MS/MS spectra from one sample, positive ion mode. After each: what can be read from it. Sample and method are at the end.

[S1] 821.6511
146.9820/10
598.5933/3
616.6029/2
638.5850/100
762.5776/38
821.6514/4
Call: Likely formula C46H91N2O6P ([M+Na]+, ion C46H91N2NaO6P+). Likely class: Sphingolipids. Eluted at 1382 s.
Annotated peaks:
  146.9820 C2H5NaO4P+
  762.5776 C43H82NNaO6P+ loss of C3H9N
  821.6514 precursor

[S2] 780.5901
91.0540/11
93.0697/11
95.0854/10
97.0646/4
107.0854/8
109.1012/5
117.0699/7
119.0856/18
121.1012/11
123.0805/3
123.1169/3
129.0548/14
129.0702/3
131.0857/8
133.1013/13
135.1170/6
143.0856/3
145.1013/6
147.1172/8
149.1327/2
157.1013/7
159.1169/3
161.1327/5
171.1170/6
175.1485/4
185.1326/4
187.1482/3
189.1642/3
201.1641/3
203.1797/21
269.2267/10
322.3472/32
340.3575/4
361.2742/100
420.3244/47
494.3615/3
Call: The ion is C45H83NO7P+. Likely class: Glycerophospholipids. Eluted at 1387 s.
Annotated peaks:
  91.0540 C7H7+
  93.0697 C7H9+
  95.0854 C7H11+
  97.0646 C6H9O+
  107.0854 C8H11+
  109.1012 C8H13+
  117.0699 C9H9+
  119.0856 C9H11+
  121.1012 C9H13+
  129.0548 C6H9O3+
  131.0857 C10H11+
  133.1013 C10H13+
  135.1170 C10H15+
  145.1013 C11H13+
  147.1172 C11H15+
  157.1013 C12H13+
  161.1327 C12H17+
  171.1170 C13H15+
  185.1326 C14H17+
  203.1797 C15H23+
  269.2267 C20H29+
  322.3472 C22H44N+
  361.2742 C23H37O3+
  420.3244 C22H47NO4P+

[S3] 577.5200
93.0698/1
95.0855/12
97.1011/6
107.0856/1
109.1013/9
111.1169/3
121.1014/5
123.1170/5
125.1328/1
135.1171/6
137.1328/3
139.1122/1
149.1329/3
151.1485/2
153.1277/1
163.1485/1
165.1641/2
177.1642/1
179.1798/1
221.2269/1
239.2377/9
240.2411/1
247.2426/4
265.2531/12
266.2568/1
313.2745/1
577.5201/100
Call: The ion is C37H69O4+. Likely class: Glycerolipids. Eluted at 1400 s.
Annotated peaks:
  93.0698 C7H9+
  95.0855 C7H11+
  97.1011 C7H13+
  107.0856 C8H11+
  109.1013 C8H13+
  111.1169 C8H15+
  121.1014 C9H13+
  123.1170 C9H15+
  125.1328 C9H17+
  135.1171 C10H15+
  137.1328 C10H17+
  139.1122 C9H15O+
  149.1329 C11H17+
  151.1485 C11H19+
  153.1277 C10H17O+
  163.1485 C12H19+
  165.1641 C12H21+
  177.1642 C13H21+
  179.1798 C13H23+
  221.2269 C16H29+
  239.2377 C16H31O+
  247.2426 C18H31+
  265.2531 C18H33O+
  313.2745 C19H37O3+
  577.5201 precursor

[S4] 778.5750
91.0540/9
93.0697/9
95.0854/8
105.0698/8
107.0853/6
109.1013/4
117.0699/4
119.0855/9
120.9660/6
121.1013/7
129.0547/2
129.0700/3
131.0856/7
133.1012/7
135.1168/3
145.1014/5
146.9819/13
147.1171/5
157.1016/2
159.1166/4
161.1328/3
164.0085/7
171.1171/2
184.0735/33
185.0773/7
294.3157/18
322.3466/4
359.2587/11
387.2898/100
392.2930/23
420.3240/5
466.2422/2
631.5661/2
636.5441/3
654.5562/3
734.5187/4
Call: The ion is C45H81NO7P+. Likely class: Glycerophospholipids. Eluted at 1349 s.
Annotated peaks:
  91.0540 C7H7+
  93.0697 C7H9+
  95.0854 C7H11+
  105.0698 C8H9+
  107.0853 C8H11+
  109.1013 C8H13+
  117.0699 C9H9+
  119.0855 C9H11+
  121.1013 C9H13+
  131.0856 C10H11+
  133.1012 C10H13+
  145.1014 C11H13+
  147.1171 C11H15+
  184.0735 C5H15NO4P+
  294.3157 C20H40N+
  322.3466 C22H44N+
  359.2587 C23H35O3+
  387.2898 C25H39O3+
  392.2930 C20H43NO4P+
  420.3240 C22H47NO4P+

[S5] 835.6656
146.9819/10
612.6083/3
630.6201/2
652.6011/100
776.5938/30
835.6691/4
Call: [M+Na]+ of SM 42:2;O2, C47H93N2O6P. Eluted at 1412 s.
Annotated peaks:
  146.9819 C2H5NaO4P+
  776.5938 C44H84NNaO6P+ loss of C3H9N
  835.6691 precursor

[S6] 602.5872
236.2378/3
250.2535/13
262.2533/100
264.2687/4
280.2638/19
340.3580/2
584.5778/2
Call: The ion is C40H76NO2+. Likely class: Fatty Acyls. Eluted at 1424 s.
Annotated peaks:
  250.2535 C17H32N+
  262.2533 C18H32N+
  280.2638 C18H34NO+

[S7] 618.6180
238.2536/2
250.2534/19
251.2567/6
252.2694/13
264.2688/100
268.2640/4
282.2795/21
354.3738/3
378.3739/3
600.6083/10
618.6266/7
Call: Head-group and chain ions give ceramide: Cer 18:1;O2/23:0, C41H81NO3, [M+H-H2O]+. Double-bond positions are not determined. Eluted at 1444 s.
Annotated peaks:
  250.2534 C17H32N+
  252.2694 C17H34N+
  264.2688 C18H34N+
  282.2795 C18H36NO+
  600.6083 C41H78NO+ loss of H2O

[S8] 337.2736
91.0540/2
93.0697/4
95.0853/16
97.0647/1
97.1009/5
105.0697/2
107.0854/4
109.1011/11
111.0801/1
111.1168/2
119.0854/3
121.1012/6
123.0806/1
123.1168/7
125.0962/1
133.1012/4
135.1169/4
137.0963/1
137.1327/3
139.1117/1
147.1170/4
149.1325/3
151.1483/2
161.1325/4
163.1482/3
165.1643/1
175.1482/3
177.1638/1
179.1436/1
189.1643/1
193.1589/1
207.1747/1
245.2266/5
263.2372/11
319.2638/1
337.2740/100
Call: The ion is C21H37O3+. Eluted at 1353 s.
Annotated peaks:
  91.0540 C7H7+
  93.0697 C7H9+
  95.0853 C7H11+
  97.0647 C6H9O+
  97.1009 C7H13+
  105.0697 C8H9+
  107.0854 C8H11+
  109.1011 C8H13+
  111.0801 C7H11O+
  111.1168 C8H15+
  119.0854 C9H11+
  121.1012 C9H13+
  123.0806 C8H11O+
  123.1168 C9H15+
  125.0962 C8H13O+
  133.1012 C10H13+
  135.1169 C10H15+
  137.0963 C9H13O+
  137.1327 C10H17+
  139.1117 C9H15O+ loss of C12H22O2
  147.1170 C11H15+ loss of C10H22O3
  149.1325 C11H17+ loss of C10H20O3
  151.1483 C11H19+ loss of C10H18O3
  161.1325 C12H17+ loss of C9H20O3
  163.1482 C12H19+ loss of C9H18O3
  165.1643 C12H21+ loss of C9H16O3
  175.1482 C13H19+ loss of C8H18O3
  177.1638 C13H21+ loss of C8H16O3
  179.1436 C12H19O+ loss of C9H18O2
  189.1643 C14H21+ loss of C7H16O3
  193.1589 C13H21O+ loss of C8H16O2
  207.1747 C14H23O+ loss of C7H14O2
  245.2266 C18H29+ loss of C3H8O3
  263.2372 C18H31O+ loss of C3H6O2
  319.2638 C21H35O2+ loss of H2O
  337.2740 precursor

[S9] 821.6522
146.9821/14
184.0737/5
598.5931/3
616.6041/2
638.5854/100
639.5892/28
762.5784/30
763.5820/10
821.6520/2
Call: Likely formula C46H91N2O6P ([M+Na]+, ion C46H91N2NaO6P+). Likely class: Sphingolipids. Eluted at 1360 s.
Annotated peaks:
  146.9821 C2H5NaO4P+
  762.5784 C43H82NNaO6P+ loss of C3H9N
  821.6520 precursor

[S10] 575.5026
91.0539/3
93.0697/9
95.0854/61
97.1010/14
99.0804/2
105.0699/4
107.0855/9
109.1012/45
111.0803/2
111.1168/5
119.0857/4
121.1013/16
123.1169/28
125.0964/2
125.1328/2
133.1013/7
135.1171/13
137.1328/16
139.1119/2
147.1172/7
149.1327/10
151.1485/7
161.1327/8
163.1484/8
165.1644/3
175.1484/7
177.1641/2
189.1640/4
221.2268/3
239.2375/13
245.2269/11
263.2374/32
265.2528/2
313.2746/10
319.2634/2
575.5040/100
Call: The ion is C37H67O4+. Likely class: Glycerolipids. Eluted at 1347 s.
Annotated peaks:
  91.0539 C7H7+
  93.0697 C7H9+
  95.0854 C7H11+
  97.1010 C7H13+
  105.0699 C8H9+
  107.0855 C8H11+
  109.1012 C8H13+
  111.1168 C8H15+
  119.0857 C9H11+
  121.1013 C9H13+
  123.1169 C9H15+
  133.1013 C10H13+
  135.1171 C10H15+
  137.1328 C10H17+
  147.1172 C11H15+
  149.1327 C11H17+
  151.1485 C11H19+
  161.1327 C12H17+
  163.1484 C12H19+
  165.1644 C12H21+
  175.1484 C13H19+
  177.1641 C13H21+
  189.1640 C14H21+
  221.2268 C16H29+
  239.2375 C16H31O+
  245.2269 C18H29+
  263.2374 C18H31O+
  313.2746 C19H37O3+
  575.5040 precursor

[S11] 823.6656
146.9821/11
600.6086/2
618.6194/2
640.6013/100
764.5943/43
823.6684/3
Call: Likely formula C46H93N2O6P ([M+Na]+, ion C46H93N2NaO6P+). Likely class: Sphingolipids. Eluted at 1428 s.
Annotated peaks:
  146.9821 C2H5NaO4P+
  764.5943 C43H84NNaO6P+ loss of C3H9N
  823.6684 precursor

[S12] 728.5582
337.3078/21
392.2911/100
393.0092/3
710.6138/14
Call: The ion is C41H79NO7P+. Likely class: Glycerophospholipids. Eluted at 1330 s.
Annotated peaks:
  392.2911 C24H40O4+•

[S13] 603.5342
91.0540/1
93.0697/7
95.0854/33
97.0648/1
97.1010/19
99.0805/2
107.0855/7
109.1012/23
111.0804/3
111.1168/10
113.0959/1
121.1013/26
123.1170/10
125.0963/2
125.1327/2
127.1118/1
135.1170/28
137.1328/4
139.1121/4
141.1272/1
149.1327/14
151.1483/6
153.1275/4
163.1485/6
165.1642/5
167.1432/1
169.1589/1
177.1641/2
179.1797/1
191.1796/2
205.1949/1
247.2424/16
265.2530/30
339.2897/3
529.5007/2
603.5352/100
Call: Likely formula C39H72O5 ([M+H-H2O]+, ion C39H71O4+). Likely class: Glycerolipids. Eluted at 1405 s.
Annotated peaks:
  93.0697 C7H9+
  95.0854 C7H11+
  97.0648 C6H9O+
  97.1010 C7H13+
  99.0805 C6H11O+
  107.0855 C8H11+
  109.1012 C8H13+
  111.0804 C7H11O+
  111.1168 C8H15+
  121.1013 C9H13+
  123.1170 C9H15+
  125.0963 C8H13O+
  125.1327 C9H17+
  135.1170 C10H15+
  137.1328 C10H17+
  139.1121 C9H15O+
  149.1327 C11H17+
  151.1483 C11H19+
  153.1275 C10H17O+
  163.1485 C12H19+
  165.1642 C12H21+
  177.1641 C13H21+
  191.1796 C14H23+
  205.1949 C15H25+
  247.2424 C18H31+
  265.2530 C18H33O+
  339.2897 C21H39O3+
  603.5352 precursor

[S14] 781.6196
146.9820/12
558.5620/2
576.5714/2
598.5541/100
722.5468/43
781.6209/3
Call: Likely formula C43H87N2O6P ([M+Na]+, ion C43H87N2NaO6P+). Likely class: Sphingolipids. Eluted at 1330 s.
Annotated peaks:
  146.9820 C2H5NaO4P+
  722.5468 C40H78NNaO6P+ loss of C3H9N
  781.6209 precursor

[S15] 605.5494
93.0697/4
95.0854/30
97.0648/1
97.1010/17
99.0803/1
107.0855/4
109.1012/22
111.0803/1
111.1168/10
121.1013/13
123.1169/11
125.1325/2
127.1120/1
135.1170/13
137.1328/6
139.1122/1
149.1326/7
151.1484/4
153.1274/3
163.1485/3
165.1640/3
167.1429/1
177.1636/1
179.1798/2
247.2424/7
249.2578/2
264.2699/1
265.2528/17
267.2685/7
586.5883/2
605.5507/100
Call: Likely formula C39H74O5 ([M+H-H2O]+, ion C39H73O4+). Likely class: Glycerolipids. Eluted at 1344 s.
Annotated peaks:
  93.0697 C7H9+
  95.0854 C7H11+
  97.1010 C7H13+
  107.0855 C8H11+
  109.1012 C8H13+
  111.1168 C8H15+
  121.1013 C9H13+
  123.1169 C9H15+
  125.1325 C9H17+
  135.1170 C10H15+
  137.1328 C10H17+
  149.1326 C11H17+
  151.1484 C11H19+
  153.1274 C10H17O+
  163.1485 C12H19+
  165.1640 C12H21+
  179.1798 C13H23+
  247.2424 C18H31+
  249.2578 C18H33+
  265.2528 C18H33O+
  267.2685 C18H35O+
  605.5507 precursor

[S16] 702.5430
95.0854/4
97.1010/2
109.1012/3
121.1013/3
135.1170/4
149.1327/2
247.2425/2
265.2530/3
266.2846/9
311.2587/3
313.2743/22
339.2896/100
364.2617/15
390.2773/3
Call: Likely formula C39H76NO7P ([M+H]+, ion C39H77NO7P+). Likely class: Glycerophospholipids. Eluted at 1310 s.
Annotated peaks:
  266.2846 C18H36N+
  313.2743 C19H37O3+
  339.2896 C21H39O3+
  364.2617 C18H39NO4P+

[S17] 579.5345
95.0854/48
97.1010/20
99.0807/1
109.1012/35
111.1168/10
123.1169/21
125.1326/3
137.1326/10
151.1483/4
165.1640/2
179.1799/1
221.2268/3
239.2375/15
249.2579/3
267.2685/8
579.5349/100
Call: The ion is C37H71O4+. Likely class: Glycerolipids. Eluted at 1455 s.
Annotated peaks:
  95.0854 C7H11+
  97.1010 C7H13+
  109.1012 C8H13+
  111.1168 C8H15+
  123.1169 C9H15+
  125.1326 C9H17+
  137.1326 C10H17+
  151.1483 C11H19+
  165.1640 C12H21+
  221.2268 C16H29+
  239.2375 C16H31O+
  249.2579 C18H33+
  267.2685 C18H35O+
  579.5349 precursor

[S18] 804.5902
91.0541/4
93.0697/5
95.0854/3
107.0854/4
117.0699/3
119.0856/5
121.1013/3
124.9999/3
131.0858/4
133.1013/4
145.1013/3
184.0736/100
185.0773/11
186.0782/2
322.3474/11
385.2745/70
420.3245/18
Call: The ion is C47H83NO7P+. Likely class: Glycerophospholipids. Eluted at 1371 s.
Annotated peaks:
  91.0541 C7H7+
  93.0697 C7H9+
  119.0856 C9H11+
  131.0858 C10H11+
  184.0736 C5H15NO4P+
  322.3474 C22H44N+
  385.2745 C25H37O3+
  420.3245 C22H47NO4P+

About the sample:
Source: Homo sapiens
Acquired on: LTQ Velos ETD
Study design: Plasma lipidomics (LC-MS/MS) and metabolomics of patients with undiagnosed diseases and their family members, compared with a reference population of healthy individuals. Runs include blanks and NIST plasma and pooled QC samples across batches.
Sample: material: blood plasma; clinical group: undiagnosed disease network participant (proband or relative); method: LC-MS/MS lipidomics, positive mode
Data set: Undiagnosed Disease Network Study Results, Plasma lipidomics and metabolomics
